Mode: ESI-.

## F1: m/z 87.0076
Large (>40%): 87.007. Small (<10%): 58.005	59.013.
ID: The ion is C3H3O3-. Possibly formed in the source.
Peaks:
- 87.007 precursor
- 59.013 C2H3O2- loss of CO

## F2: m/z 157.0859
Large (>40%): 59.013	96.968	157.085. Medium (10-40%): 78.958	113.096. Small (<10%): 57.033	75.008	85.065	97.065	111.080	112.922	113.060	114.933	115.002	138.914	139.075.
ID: The ion is C8H13O3-.
Peaks:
- 157.085 precursor
- 139.075 C8H11O2- loss of H2O
- 113.096 C7H13O- loss of CO2
- 113.060 C6H9O2- loss of C2H4O
- 111.080 C7H11O- loss of CH2O2
- 97.065 C6H9O- loss of C2H4O2
- 85.065 C5H9O- loss of C3H4O2
- 75.008 C2H3O3- loss of C6H10
- 59.013 C2H3O2- loss of C6H10O
- 57.033 C3H5O- loss of C5H8O2

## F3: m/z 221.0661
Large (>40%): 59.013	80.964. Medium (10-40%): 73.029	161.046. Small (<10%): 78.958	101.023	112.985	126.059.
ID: The ion is C8H13O7-.
Peaks:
- 101.023 C4H5O3- loss of C4H8O4
- 73.029 C3H5O2- loss of C5H8O5
- 59.013 C2H3O2- loss of C6H10O5

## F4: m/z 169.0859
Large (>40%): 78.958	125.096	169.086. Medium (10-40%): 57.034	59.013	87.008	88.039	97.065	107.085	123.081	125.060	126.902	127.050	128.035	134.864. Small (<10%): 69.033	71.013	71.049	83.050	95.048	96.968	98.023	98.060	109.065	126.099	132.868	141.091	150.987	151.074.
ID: The ion is C9H13O3-.
Peaks:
- 169.086 precursor
- 151.074 C9H11O2- loss of H2O
- 141.091 C8H13O2- loss of CO
- 125.096 C8H13O- loss of CO2
- 125.060 C7H9O2- loss of C2H4O
- 123.081 C8H11O- loss of CH2O2
- 109.065 C7H9O- loss of C2H4O2
- 107.085 C8H11- loss of CH2O3
- 97.065 C6H9O- loss of C3H4O2
- 95.048 C6H7O- loss of C3H6O2
- 87.008 C3H3O3- loss of C6H10
- 83.050 C5H7O- loss of C4H6O2
- 71.049 C4H7O- loss of C5H6O2
- 71.013 C3H3O2- loss of C6H10O
- 69.033 C4H5O- loss of C5H8O2
- 59.013 C2H3O2- loss of C7H10O
- 57.034 C3H5O- loss of C6H8O2

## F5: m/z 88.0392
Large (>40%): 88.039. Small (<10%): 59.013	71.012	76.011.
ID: Likely formula C3H7NO2 ([M-H]-, ion C3H6NO2-).
Chance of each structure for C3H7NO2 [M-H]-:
- Alanine, CC(N)C(=O)O, p=0.33
- beta-Alanine, NCCC(=O)O, p=0.13
- not listed, p=0.54
Peaks:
- 88.039 precursor
- 71.012 C3H3O2- loss of NH3
- 59.013 C2H3O2- loss of CH3N

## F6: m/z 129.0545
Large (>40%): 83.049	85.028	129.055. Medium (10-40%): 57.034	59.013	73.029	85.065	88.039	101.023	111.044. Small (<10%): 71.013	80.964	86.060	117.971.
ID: The ion is C6H9O3-.
Peaks:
- 129.055 precursor
- 111.044 C6H7O2- loss of H2O
- 101.023 C4H5O3- loss of C2H4
- 85.065 C5H9O- loss of CO2
- 85.028 C4H5O2- loss of C2H4O
- 83.049 C5H7O- loss of CH2O2
- 73.029 C3H5O2- loss of C3H4O
- 71.013 C3H3O2- loss of C3H6O
- 59.013 C2H3O2- loss of C4H6O
- 57.034 C3H5O- loss of C3H4O2

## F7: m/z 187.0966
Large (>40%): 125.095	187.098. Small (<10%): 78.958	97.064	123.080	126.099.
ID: The ion is C9H15O4-. Likely class: Fatty Acyls.
Peaks:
- 187.098 precursor
- 125.095 C8H13O- loss of CH2O3
- 123.080 C8H11O- loss of CH2O2 + H2O
- 97.064 C6H9O- loss of C3H6O3

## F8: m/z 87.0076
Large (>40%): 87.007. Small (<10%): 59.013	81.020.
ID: The ion is C3H3O3-. Possibly formed in the source.
Peaks:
- 87.007 precursor
- 59.013 C2H3O2- loss of CO

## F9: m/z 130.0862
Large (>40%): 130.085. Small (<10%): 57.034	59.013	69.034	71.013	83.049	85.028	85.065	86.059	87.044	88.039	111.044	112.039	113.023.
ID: The ion is C6H12NO2-.
Peaks:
- 130.085 precursor
- 88.039 C3H6NO2- loss of C3H6
- 87.044 C4H7O2- loss of C2H5N
- 86.059 C4H8NO- loss of C2H4O
- 85.065 C5H9O- loss of CH3NO
- 85.028 C4H5O2- loss of C2H7N
- 83.049 C5H7O- loss of CH5NO
- 71.013 C3H3O2- loss of C3H9N
- 69.034 C4H5O- loss of C2H7NO
- 59.013 C2H3O2- loss of C4H9N
- 57.034 C3H5O- loss of C3H7NO

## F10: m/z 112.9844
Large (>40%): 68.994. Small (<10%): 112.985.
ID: The ion is C2F3O2-. Possibly formed in the source.
Peaks:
- 112.985 precursor
- 68.994 CF3- loss of CO2

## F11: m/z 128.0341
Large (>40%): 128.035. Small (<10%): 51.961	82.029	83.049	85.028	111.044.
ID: The ion is C5H6NO3-.
Peaks:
- 128.035 precursor
- 85.028 C4H5O2- loss of HNCO
- 82.029 C4H4NO- loss of CH2O2

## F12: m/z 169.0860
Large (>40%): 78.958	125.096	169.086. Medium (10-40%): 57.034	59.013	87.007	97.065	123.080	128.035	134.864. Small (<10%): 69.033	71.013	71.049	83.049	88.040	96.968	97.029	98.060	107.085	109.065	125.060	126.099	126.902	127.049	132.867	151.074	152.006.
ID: The ion is C9H13O3-.
Peaks:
- 169.086 precursor
- 151.074 C9H11O2- loss of H2O
- 125.096 C8H13O- loss of CO2
- 125.060 C7H9O2- loss of C2H4O
- 123.080 C8H11O- loss of CH2O2
- 109.065 C7H9O- loss of C2H4O2
- 107.085 C8H11- loss of CH2O3
- 97.065 C6H9O- loss of C3H4O2
- 97.029 C5H5O2- loss of C4H8O
- 87.007 C3H3O3- loss of C6H10
- 83.049 C5H7O- loss of C4H6O2
- 71.049 C4H7O- loss of C5H6O2
- 71.013 C3H3O2- loss of C6H10O
- 69.033 C4H5O- loss of C5H8O2
- 59.013 C2H3O2- loss of C7H10O
- 57.034 C3H5O- loss of C6H8O2

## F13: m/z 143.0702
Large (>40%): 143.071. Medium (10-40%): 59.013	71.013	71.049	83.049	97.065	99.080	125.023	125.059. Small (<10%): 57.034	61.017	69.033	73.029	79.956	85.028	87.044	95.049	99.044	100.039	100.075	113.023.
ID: The ion is C7H11O3-.
Peaks:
- 143.071 precursor
- 125.059 C7H9O2- loss of H2O
- 113.023 C5H5O3- loss of C2H6
- 99.080 C6H11O- loss of CO2
- 99.044 C5H7O2- loss of C2H4O
- 97.065 C6H9O- loss of CH2O2
- 95.049 C6H7O- loss of CH4O2
- 87.044 C4H7O2- loss of C3H4O
- 85.028 C4H5O2- loss of C3H6O
- 83.049 C5H7O- loss of C2H4O2
- 73.029 C3H5O2- loss of C4H6O
- 71.049 C4H7O- loss of C3H4O2
- 71.013 C3H3O2- loss of C4H8O
- 69.033 C4H5O- loss of C3H6O2
- 59.013 C2H3O2- loss of C5H8O
- 57.034 C3H5O- loss of C4H6O2

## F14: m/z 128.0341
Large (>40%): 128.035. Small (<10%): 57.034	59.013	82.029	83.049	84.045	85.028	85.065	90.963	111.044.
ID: The ion is C5H6NO3-.
Peaks:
- 128.035 precursor
- 85.028 C4H5O2- loss of HNCO
- 84.045 C4H6NO- loss of CO2
- 82.029 C4H4NO- loss of CH2O2
- 59.013 C2H3O2- loss of C3H3NO
- 57.034 C3H5O- loss of C2HNO2

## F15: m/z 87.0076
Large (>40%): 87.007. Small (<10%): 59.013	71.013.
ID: The ion is C3H3O3-. Possibly formed in the source.
Peaks:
- 87.007 precursor
- 59.013 C2H3O2- loss of CO

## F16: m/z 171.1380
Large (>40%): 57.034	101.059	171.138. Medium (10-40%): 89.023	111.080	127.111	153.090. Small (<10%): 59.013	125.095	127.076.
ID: Likely formula C10H20O2 ([M-H]-, ion C10H19O2-).
Peaks:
- 171.138 precursor
- 127.111 C8H15O- loss of C2H4O
- 127.076 C7H11O2- loss of C3H8
- 125.095 C8H13O- loss of C2H6O
- 111.080 C7H11O- loss of C3H8O
- 101.059 C5H9O2- loss of C5H10
- 59.013 C2H3O2- loss of C8H16
- 57.034 C3H5O- loss of C7H14O

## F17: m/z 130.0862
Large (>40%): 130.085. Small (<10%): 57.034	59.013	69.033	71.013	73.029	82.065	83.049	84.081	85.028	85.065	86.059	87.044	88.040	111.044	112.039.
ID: The ion is C6H12NO2-.
Peaks:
- 130.085 precursor
- 88.040 C3H6NO2- loss of C3H6
- 87.044 C4H7O2- loss of C2H5N
- 86.059 C4H8NO- loss of C2H4O
- 85.065 C5H9O- loss of CH3NO
- 85.028 C4H5O2- loss of C2H7N
- 84.081 C5H10N- loss of CH2O2
- 83.049 C5H7O- loss of CH5NO
- 82.065 C5H8N- loss of CH4O2
- 73.029 C3H5O2- loss of C3H7N
- 71.013 C3H3O2- loss of C3H9N
- 69.033 C4H5O- loss of C2H7NO
- 59.013 C2H3O2- loss of C4H9N
- 57.034 C3H5O- loss of C3H7NO

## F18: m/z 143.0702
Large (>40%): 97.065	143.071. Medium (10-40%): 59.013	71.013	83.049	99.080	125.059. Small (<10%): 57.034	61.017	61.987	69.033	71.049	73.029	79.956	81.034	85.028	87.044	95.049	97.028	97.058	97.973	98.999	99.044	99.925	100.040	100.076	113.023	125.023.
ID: The ion is C7H11O3-.
Peaks:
- 143.071 precursor
- 125.059 C7H9O2- loss of H2O
- 113.023 C5H5O3- loss of C2H6
- 99.080 C6H11O- loss of CO2
- 99.044 C5H7O2- loss of C2H4O
- 97.065 C6H9O- loss of CH2O2
- 97.028 C5H5O2- loss of C2H6O
- 95.049 C6H7O- loss of CH4O2
- 87.044 C4H7O2- loss of C3H4O
- 85.028 C4H5O2- loss of C3H6O
- 83.049 C5H7O- loss of C2H4O2
- 81.034 C5H5O- loss of C2H6O2
- 73.029 C3H5O2- loss of C4H6O
- 71.049 C4H7O- loss of C3H4O2
- 71.013 C3H3O2- loss of C4H8O
- 69.033 C4H5O- loss of C3H6O2
- 59.013 C2H3O2- loss of C5H8O
- 57.034 C3H5O- loss of C4H6O2

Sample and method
Source given for the study: Rattus norvegicus
Acquired on: Thermo Q Exactive HF-X Orbitrap
Method: negative ion mode, reversed phase HSS T3
Run details: material: Rat H9C2 cell line; chromatography: Reversed phase; ACQUITY UPLC HSS T3 (100 x 2.1mm,1.8um)
Data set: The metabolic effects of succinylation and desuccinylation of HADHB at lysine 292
